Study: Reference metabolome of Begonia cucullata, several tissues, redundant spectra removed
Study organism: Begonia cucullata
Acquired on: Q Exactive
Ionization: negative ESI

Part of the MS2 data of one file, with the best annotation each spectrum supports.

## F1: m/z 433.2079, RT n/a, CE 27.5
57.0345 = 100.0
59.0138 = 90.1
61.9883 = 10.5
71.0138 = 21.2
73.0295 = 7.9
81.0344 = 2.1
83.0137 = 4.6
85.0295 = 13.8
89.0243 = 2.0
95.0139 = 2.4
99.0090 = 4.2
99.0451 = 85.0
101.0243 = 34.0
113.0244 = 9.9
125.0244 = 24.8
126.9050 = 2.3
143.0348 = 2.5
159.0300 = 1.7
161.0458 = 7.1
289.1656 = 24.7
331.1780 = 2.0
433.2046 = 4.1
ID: Ion formula C20H33O10-; adduct and structure open.
Fragment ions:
  57.0345 C3H5O-
  59.0138 C2H3O2-
  71.0138 C3H3O2-
  73.0295 C3H5O2-
  83.0137 C4H3O2-
  85.0295 C4H5O2-
  99.0090 C4H3O3-
  99.0451 C5H7O2-
  101.0243 C4H5O3-
  113.0244 C5H5O3-
  125.0244 C6H5O3-
  161.0458 C6H9O5-
  289.1656 C14H25O6-
  433.2046 C20H33O10- (precursor)

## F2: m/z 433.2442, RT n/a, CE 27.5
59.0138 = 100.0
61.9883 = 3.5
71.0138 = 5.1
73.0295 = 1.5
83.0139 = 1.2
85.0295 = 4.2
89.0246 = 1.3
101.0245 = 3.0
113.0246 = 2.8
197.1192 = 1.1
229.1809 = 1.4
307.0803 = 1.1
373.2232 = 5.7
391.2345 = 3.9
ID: Ion formula C21H37O9-; adduct and structure open.
Fragment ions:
  59.0138 C2H3O2-
  71.0138 C3H3O2-
  85.0295 C4H5O2-
  373.2232 C19H33O7-

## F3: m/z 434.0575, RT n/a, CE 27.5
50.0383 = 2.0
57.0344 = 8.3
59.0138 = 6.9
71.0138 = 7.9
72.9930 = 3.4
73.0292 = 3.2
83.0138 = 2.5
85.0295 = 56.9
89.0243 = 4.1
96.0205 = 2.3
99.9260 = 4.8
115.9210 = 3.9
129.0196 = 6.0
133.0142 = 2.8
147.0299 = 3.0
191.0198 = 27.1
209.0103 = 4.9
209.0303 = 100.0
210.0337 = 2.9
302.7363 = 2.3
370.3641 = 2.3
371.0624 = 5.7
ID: Ion C15H16NO14-; neutral C15H17NO14, RDBE 8; structure open.
Fragment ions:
  57.0344 C3H5O-
  59.0138 C2H3O2-
  71.0138 C3H3O2-
  85.0295 C4H5O2-
  89.0243 C3H5O3-
  129.0196 C5H5O4-
  191.0198 C6H7O7-
  209.0103 C9H5O6-
  209.0303 C6H9O8-

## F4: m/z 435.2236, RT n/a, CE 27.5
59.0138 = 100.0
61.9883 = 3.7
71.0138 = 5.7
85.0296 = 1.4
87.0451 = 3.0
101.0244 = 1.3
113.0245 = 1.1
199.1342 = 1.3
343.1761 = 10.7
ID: Level 4: C20H35O10-.
Fragment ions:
  59.0138 C2H3O2-
  71.0138 C3H3O2-
  343.1761 C17H27O7-

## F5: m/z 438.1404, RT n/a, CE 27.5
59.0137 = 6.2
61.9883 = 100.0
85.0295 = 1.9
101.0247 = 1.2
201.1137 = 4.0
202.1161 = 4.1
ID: Precursor ion composition C20H24NO10-; no structure assigned.
Fragment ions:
  59.0137 C2H3O2-
  201.1137 C10H17O4-

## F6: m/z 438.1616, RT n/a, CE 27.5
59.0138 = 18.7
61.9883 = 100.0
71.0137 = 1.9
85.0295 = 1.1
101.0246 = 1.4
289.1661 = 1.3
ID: Formula only (level 4): ion C17H28NO12-; adduct uncertain.
Fragment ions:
  59.0138 C2H3O2-

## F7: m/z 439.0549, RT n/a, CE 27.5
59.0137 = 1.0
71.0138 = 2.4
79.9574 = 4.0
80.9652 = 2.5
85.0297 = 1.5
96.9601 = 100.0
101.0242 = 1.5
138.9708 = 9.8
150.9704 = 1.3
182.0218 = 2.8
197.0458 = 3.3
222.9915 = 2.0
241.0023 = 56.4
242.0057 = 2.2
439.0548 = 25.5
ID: Likely formula C15H20O13S ([M-H]-, ion C15H19O13S-).
Ranked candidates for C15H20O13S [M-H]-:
  COc1cc(C(=O)O)cc(OC)c1OC1OC(COS(=O)(=O)O)C(O)C(O)C1O (in silico): 0.16
  none of these: 0.84
Fragment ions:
  96.9601 HO4S-
  138.9708 C2H3O5S-
  241.0023 C6H9O8S-
  439.0548 C15H19O13S- (precursor)

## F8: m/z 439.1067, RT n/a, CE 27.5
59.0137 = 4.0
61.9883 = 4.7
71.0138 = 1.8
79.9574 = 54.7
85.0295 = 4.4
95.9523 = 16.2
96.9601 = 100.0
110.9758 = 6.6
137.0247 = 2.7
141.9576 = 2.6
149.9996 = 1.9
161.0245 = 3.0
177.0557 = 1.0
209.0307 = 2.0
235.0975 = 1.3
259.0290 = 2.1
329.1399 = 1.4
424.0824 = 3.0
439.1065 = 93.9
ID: Likely formula C20H24O9S ([M-H]-, ion C20H23O9S-).
Ranked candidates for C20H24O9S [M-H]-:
  COc1cc(CC2COC(c3ccc(O)c(OC)c3)C2COS(=O)(=O)O)ccc1O (in silico): 0.13
  COc1cc(C2c3cc(O)c(OC)cc3CC(CO)C2COS(=O)(=O)O)ccc1O: 0.05
  none of these: 0.82
Fragment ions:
  59.0137 C2H3O2-
  85.0295 C4H5O2-
  96.9601 HO4S-
  110.9758 CH3O4S-
  439.1065 C20H23O9S- (precursor)

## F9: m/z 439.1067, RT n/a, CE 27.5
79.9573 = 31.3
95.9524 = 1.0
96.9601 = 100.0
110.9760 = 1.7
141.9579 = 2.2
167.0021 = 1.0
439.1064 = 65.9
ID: Likely formula C20H24O9S ([M-H]-, ion C20H23O9S-).
Ranked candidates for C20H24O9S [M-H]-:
  COc1cc(CC2COC(c3ccc(O)c(OC)c3)C2COS(=O)(=O)O)ccc1O (in silico): 0.13
  COc1cc(C2c3cc(O)c(OC)cc3CC(CO)C2COS(=O)(=O)O)ccc1O: 0.05
  none of these: 0.82
Fragment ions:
  96.9601 HO4S-
  439.1064 C20H23O9S- (precursor)

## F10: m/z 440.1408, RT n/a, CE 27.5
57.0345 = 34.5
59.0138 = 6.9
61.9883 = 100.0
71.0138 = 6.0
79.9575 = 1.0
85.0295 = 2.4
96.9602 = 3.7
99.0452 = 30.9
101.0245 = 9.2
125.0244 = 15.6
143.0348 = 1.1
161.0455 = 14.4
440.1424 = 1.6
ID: Level 4: C16H26NO13-.
Fragment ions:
  57.0345 C3H5O-
  59.0138 C2H3O2-
  71.0138 C3H3O2-
  99.0452 C5H7O2-
  101.0245 C4H5O3-
  125.0244 C6H5O3-
  161.0455 C6H9O5-
  440.1424 C16H26NO13- (precursor)

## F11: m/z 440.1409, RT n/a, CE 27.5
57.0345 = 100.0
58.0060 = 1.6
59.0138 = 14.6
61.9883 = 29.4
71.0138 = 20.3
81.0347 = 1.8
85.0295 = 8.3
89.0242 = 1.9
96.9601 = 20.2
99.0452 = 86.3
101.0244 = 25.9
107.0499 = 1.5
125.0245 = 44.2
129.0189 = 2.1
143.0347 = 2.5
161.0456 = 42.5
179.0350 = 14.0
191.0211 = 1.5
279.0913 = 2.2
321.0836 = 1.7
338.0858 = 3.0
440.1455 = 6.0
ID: Level 4: C16H26NO13-.
Fragment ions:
  57.0345 C3H5O-
  59.0138 C2H3O2-
  71.0138 C3H3O2-
  85.0295 C4H5O2-
  99.0452 C5H7O2-
  101.0244 C4H5O3-
  125.0245 C6H5O3-
  161.0456 C6H9O5-
  179.0350 C9H7O4-
  440.1455 C16H26NO13- (precursor)

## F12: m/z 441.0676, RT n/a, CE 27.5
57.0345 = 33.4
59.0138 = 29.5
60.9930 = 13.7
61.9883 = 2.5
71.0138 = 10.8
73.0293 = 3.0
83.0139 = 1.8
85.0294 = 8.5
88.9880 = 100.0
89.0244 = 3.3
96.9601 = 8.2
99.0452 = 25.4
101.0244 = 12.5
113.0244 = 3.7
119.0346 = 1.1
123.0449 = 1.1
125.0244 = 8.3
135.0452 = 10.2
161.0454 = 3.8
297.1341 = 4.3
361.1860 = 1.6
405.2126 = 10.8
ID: Best ion formula, uncertain: C18H17O13-.
Fragment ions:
  57.0345 C3H5O-
  59.0138 C2H3O2-
  60.9930 CHO3-
  71.0138 C3H3O2-
  85.0294 C4H5O2-
  88.9880 C2HO4-
  99.0452 C5H7O2-
  101.0244 C4H5O3-
  125.0244 C6H5O3-
  135.0452 C8H7O2-

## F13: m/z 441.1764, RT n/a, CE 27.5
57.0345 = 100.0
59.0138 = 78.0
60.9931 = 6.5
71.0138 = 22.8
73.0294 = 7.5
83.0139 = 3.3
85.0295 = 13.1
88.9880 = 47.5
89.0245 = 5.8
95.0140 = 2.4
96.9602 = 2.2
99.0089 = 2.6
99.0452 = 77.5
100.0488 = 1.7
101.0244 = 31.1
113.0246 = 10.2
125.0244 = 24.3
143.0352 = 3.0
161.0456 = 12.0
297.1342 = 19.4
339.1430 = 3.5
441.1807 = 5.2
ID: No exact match. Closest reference: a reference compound, C=C(C(=O)OC1CC2(C)C(O)CCC(=O)C2C(O)C1C(=C)C(=O)OC)C(O)CO ([M-H]- 411.1661), shifted by +30.0106 (+CH2O). That gives C21H30O10 ([M-H]-). The scaffold is a hypothesis.
Fragment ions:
  57.0345 C3H5O-
  59.0138 C2H3O2-
  71.0138 C3H3O2-
  83.0139 C4H3O2-
  85.0295 C4H5O2-
  89.0245 C3H5O3-
  99.0452 C5H7O2-
  101.0244 C4H5O3-
  113.0246 C5H5O3-
  143.0352 C6H7O4-
  161.0456 C6H9O5-
  441.1807 C21H29O10- (precursor)

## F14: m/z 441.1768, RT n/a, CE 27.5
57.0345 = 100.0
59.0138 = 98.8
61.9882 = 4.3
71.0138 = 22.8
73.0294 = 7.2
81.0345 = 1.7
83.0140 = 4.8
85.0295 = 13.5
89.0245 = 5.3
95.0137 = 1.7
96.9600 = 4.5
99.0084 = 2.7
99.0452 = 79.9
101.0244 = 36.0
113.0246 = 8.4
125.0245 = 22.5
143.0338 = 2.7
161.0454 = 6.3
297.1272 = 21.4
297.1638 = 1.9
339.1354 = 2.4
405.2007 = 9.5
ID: Likely formula C21H30O10 ([M-H]-, ion C21H29O10-).
Ranked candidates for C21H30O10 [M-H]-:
  CC(O)(CC(=O)O)CC(=O)OCC1OC(OCCCc2ccccc2)C(O)C(O)C1O (in silico): 0.11
  none of these: 0.89
Fragment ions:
  57.0345 C3H5O-
  59.0138 C2H3O2-
  71.0138 C3H3O2-
  73.0294 C3H5O2-
  83.0140 C4H3O2-
  85.0295 C4H5O2-
  89.0245 C3H5O3-
  99.0452 C5H7O2-
  101.0244 C4H5O3-
  113.0246 C5H5O3-
  125.0245 C6H5O3-
  161.0454 C6H9O5-

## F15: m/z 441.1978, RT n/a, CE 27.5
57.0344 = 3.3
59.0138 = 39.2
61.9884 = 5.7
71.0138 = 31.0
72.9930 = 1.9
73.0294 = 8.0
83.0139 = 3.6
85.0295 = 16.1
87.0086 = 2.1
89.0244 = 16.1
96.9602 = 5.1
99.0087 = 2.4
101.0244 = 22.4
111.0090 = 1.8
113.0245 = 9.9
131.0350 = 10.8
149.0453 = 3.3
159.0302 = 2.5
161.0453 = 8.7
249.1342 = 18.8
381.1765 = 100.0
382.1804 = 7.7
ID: Ion formula C18H33O12-; adduct and structure open.
Fragment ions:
  59.0138 C2H3O2-
  71.0138 C3H3O2-
  73.0294 C3H5O2-
  85.0295 C4H5O2-
  89.0244 C3H5O3-
  101.0244 C4H5O3-
  113.0245 C5H5O3-
  131.0350 C5H7O4-
  161.0453 C6H9O5-
  249.1342 C11H21O6-
  381.1765 C16H29O10-

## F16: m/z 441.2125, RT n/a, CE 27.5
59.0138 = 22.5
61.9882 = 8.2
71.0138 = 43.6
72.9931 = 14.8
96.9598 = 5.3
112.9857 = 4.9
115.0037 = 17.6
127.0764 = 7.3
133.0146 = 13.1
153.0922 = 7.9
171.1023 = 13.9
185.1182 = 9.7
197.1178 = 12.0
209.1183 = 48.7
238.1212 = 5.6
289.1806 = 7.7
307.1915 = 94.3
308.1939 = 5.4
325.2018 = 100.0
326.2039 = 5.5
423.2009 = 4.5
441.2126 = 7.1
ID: Likely formula C22H34O9 ([M-H]-, ion C22H33O9-).
Fragment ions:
  59.0138 C2H3O2-
  71.0138 C3H3O2-
  72.9931 C2HO3-
  115.0037 C4H3O4-
  127.0764 C7H11O2-
  133.0146 C4H5O5-
  153.0922 C9H13O2-
  171.1023 C9H15O3-
  185.1182 C10H17O3-
  197.1178 C11H17O3-
  209.1183 C12H17O3-
  289.1806 C18H25O3-
  307.1915 C18H27O4-
  325.2018 C18H29O5-
  441.2126 C22H33O9- (precursor)

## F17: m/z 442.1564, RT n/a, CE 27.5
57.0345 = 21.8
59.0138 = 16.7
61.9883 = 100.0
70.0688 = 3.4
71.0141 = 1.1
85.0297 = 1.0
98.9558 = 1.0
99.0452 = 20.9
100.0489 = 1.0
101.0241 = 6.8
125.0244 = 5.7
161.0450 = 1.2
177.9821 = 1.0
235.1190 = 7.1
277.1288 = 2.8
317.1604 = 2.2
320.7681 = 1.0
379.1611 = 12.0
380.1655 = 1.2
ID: The ion is best explained as C16H28NO13-.
Fragment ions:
  57.0345 C3H5O-
  59.0138 C2H3O2-
  99.0452 C5H7O2-
  101.0241 C4H5O3-
  125.0244 C6H5O3-
  235.1190 C10H19O6-

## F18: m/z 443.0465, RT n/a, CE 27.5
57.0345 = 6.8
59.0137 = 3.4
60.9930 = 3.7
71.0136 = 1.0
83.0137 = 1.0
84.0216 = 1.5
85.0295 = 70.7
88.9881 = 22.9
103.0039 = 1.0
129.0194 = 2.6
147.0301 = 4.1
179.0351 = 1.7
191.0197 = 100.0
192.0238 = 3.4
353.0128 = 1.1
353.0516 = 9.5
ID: Best formula C17H16O14 as [M-H]-; not identified further.
Fragment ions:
  57.0345 C3H5O-
  85.0295 C4H5O2-
  88.9881 C2HO4-
  147.0301 C5H7O5-
  191.0197 C6H7O7-
  353.0516 C15H13O10-

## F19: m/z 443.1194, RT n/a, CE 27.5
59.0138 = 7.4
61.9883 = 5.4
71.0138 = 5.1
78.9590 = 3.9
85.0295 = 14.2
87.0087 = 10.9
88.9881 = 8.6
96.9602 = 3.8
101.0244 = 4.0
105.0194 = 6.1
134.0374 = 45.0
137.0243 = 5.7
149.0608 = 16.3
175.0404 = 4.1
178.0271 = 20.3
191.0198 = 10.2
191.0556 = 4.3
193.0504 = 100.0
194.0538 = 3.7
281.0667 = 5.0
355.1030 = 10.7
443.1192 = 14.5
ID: Likely formula C19H24O12 ([M-H]-, ion C19H23O12-).
Fragment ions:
  59.0138 C2H3O2-
  71.0138 C3H3O2-
  85.0295 C4H5O2-
  87.0087 C3H3O3-
  88.9881 C2HO4-
  101.0244 C4H5O3-
  105.0194 C3H5O4-
  134.0374 C8H6O2-•
  137.0243 C7H5O3-
  149.0608 C9H9O2-
  175.0404 C10H7O3-
  178.0271 C9H6O4-•
  191.0198 C6H7O7-
  191.0556 C7H11O6-
  193.0504 C10H9O4-
  281.0667 C13H13O7-
  443.1192 C19H23O12- (precursor)

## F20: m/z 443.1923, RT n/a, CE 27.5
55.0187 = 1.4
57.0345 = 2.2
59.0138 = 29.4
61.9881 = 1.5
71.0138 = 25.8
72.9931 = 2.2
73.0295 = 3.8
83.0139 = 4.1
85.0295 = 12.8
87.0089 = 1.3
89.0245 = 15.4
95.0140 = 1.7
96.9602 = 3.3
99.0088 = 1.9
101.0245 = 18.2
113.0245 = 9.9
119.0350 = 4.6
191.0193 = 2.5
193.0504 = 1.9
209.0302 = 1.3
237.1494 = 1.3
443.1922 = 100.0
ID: Likely formula C21H32O10 ([M-H]-, ion C21H31O10-). Likely class: Prenol lipids.
Ranked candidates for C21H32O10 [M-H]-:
  dihydrophaseic acid 4-O-glucoside, CC(C=CC1(O)C2(C)COC1(C)CC(OC1OC(CO)C(O)C(O)C1O)C2)=CC(=O)O: 0.16
  none of these: 0.84
Fragment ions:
  55.0187 C3H3O-
  57.0345 C3H5O-
  59.0138 C2H3O2-
  71.0138 C3H3O2-
  72.9931 C2HO3-
  73.0295 C3H5O2-
  83.0139 C4H3O2-
  85.0295 C4H5O2-
  87.0089 C3H3O3-
  89.0245 C3H5O3-
  95.0140 C5H3O2-
  99.0088 C4H3O3-
  101.0245 C4H5O3-
  113.0245 C5H5O3-
  119.0350 C4H7O4-
  191.0193 C6H7O7-
  193.0504 C10H9O4-
  209.0302 C6H9O8-
  237.1494 C14H21O3-
  443.1922 C21H31O10- (precursor)

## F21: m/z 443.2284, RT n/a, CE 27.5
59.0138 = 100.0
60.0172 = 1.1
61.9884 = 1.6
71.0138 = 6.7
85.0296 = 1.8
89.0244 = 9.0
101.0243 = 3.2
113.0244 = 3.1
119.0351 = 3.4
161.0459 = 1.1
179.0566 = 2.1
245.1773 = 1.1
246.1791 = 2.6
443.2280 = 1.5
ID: Best ion formula, uncertain: C22H35O9-.
Fragment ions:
  59.0138 C2H3O2-
  71.0138 C3H3O2-
  89.0244 C3H5O3-
  443.2280 C22H35O9- (precursor)

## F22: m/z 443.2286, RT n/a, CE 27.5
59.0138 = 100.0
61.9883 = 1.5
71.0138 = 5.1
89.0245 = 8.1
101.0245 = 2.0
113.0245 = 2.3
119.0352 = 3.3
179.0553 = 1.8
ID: Best ion formula, uncertain: C22H35O9-.
Fragment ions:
  59.0138 C2H3O2-
  71.0138 C3H3O2-
  89.0245 C3H5O3-

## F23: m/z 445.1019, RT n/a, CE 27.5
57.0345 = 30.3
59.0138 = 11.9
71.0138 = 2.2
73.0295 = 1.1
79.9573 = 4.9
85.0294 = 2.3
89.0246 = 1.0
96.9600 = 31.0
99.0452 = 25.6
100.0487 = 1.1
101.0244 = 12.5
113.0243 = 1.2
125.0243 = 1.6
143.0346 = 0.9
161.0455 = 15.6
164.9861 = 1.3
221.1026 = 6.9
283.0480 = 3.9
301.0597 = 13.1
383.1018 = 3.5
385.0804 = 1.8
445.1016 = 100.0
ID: Likely formula C15H26O13S ([M-H]-, ion C15H25O13S-). Likely class: Saccharolipids.
Fragment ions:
  57.0345 C3H5O-
  59.0138 C2H3O2-
  71.0138 C3H3O2-
  85.0294 C4H5O2-
  96.9600 HO4S-
  99.0452 C5H7O2-
  101.0244 C4H5O3-
  125.0243 C6H5O3-
  161.0455 C6H9O5-
  164.9861 C4H5O5S-
  301.0597 C9H17O9S-
  383.1018 C14H23O10S-
  445.1016 C15H25O13S- (precursor)

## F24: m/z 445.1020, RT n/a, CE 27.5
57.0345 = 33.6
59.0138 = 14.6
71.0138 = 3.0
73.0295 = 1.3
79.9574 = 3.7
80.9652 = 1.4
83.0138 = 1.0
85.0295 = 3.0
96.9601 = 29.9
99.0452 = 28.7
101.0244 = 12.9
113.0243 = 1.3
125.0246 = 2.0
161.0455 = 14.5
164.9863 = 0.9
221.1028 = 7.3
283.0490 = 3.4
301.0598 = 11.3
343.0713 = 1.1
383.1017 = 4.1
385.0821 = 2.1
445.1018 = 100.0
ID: Likely formula C15H26O13S ([M-H]-, ion C15H25O13S-). Likely class: Saccharolipids.
Fragment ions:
  57.0345 C3H5O-
  59.0138 C2H3O2-
  71.0138 C3H3O2-
  80.9652 HO3S-
  85.0295 C4H5O2-
  96.9601 HO4S-
  99.0452 C5H7O2-
  101.0244 C4H5O3-
  125.0246 C6H5O3-
  161.0455 C6H9O5-
  221.1028 C9H17O6-
  283.0490 C9H15O8S-
  301.0598 C9H17O9S-
  383.1017 C14H23O10S-
  385.0821 C13H21O11S-
  445.1018 C15H25O13S- (precursor)

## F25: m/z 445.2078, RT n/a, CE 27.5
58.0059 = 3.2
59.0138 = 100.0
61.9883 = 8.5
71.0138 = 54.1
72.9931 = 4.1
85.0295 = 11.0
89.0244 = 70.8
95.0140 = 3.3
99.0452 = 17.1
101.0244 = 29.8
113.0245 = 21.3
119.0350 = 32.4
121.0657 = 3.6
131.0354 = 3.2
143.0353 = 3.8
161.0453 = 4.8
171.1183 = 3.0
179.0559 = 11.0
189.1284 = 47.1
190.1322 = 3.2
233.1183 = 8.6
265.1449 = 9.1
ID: Ion formula C21H33O10-; adduct and structure open. Likely class: Prenol lipids.
Ranked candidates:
  CC(C=CC1(O)C(C)(C)CC(OC2OC(CO)C(O)C(O)C2O)CC1(C)O)=CC(=O)O as [M-H]-: 0.05
  CC(=O)C=CC=C1C(C)(C)CC(OC2OC(CO)C(O)C(O)C2O)CC1(C)O as [M+HCOO]-: 0.04
  CC(=CCC(COC1OC(CO)C(O)C(O)C1O)C(C)C(=O)O)CC1CC(C)C(=O)O1 as [M-H]-: 0.03
  none of these: 0.88
Fragment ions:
  59.0138 C2H3O2-
  71.0138 C3H3O2-
  72.9931 C2HO3-
  85.0295 C4H5O2-
  89.0244 C3H5O3-
  99.0452 C5H7O2-
  101.0244 C4H5O3-
  113.0245 C5H5O3-
  119.0350 C4H7O4-
  161.0453 C6H9O5-
  179.0559 C6H11O6-
  189.1284 C13H17O-
  233.1183 C14H17O3-
  265.1449 C15H21O4-
